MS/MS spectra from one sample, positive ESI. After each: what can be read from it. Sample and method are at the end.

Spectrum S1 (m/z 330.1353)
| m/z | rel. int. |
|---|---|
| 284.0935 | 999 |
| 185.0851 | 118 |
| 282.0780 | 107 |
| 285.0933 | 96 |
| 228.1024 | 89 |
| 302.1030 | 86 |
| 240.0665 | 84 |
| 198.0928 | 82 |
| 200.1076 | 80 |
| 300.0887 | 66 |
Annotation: Ion C18H20NO5+, likely [M+H]+ of C18H19NO5; structure open. Estimated probability 0.93. tR 172 s.
Annotated peaks: 302.1030 C16H16NO5+ (loss of C2H4) | 300.0887 C16H14NO5+ (loss of C2H6) | 284.0935 C16H14NO4+ (loss of C2H6O) | 282.0780 C16H12NO4+ (loss of C2H8O) | 240.0665 C14H10NO3+ (loss of C4H10O2) | 228.1024 C14H14NO2+ | 200.1076 C13H14NO+ | 198.0928 C13H12NO+

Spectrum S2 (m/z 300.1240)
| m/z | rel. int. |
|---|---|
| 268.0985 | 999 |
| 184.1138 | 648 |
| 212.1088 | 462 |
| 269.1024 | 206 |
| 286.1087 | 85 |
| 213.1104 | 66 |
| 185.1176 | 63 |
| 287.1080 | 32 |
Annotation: Ion C17H18NO4+, likely [M+H]+ of C17H17NO4; structure open. Class: Coumarins and derivatives. Estimated probability 0.97. tR 181 s.
Structure candidates for C17H17NO4 [M+H]+, most likely first: COC(=O)c1cc2cc3c4c(c2oc1=O)CCCN4CCC3 (in silico): 20% | none of these: 80%
Annotated peaks: 286.1087 C16H16NO4+ (loss of CH2) | 268.0985 C16H14NO3+ (loss of CH4O) | 212.1088 C14H14NO+ (loss of C3H4O3) | 184.1138 C13H14N+

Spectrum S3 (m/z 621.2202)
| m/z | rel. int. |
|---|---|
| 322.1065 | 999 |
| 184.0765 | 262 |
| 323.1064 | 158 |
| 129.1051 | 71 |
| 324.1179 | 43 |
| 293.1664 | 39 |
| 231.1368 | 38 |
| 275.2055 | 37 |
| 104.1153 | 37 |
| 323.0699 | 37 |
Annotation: Ion C34H34N2NaO8+, likely [2M+Na]+ of C17H17NO4; structure open. This ion alone may not settle the call. Estimated probability 0.93. tR 184 s.
Annotated peaks: 184.0765 C12H10NO+

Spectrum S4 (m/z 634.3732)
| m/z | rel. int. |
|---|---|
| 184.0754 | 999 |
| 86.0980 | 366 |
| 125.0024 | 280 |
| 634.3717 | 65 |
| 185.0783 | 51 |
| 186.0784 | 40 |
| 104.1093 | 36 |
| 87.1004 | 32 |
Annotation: The ion is C31H57NO10P+. Class: Glycerophospholipids. Estimated probability 0.98. tR 218 s.
Annotated peaks: 634.3717 C31H57NO10P+ (precursor) | 86.0980 C5H12N+

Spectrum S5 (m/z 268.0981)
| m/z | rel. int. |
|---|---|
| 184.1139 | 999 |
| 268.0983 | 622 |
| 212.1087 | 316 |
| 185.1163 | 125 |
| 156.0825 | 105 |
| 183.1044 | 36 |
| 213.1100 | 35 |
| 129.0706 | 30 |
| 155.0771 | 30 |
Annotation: The ion is C16H14NO3+. Estimated probability 0.99. tR 193 s.
Structure candidates for C16H15NO4 [M+H-H2O]+, most likely first: Coumarin 343, O=C(O)c1cc2cc3c4c(c2oc1=O)CCCN4CCC3: 30% | none of these: 70%
Annotated peaks: 268.0983 C16H14NO3+ (precursor) | 212.1087 C14H14NO+ (loss of C2O2) | 184.1139 C13H14N+ (loss of C3O3) | 156.0825 C11H10N+

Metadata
Acquired on: maXis
Run type: blank
Dataset: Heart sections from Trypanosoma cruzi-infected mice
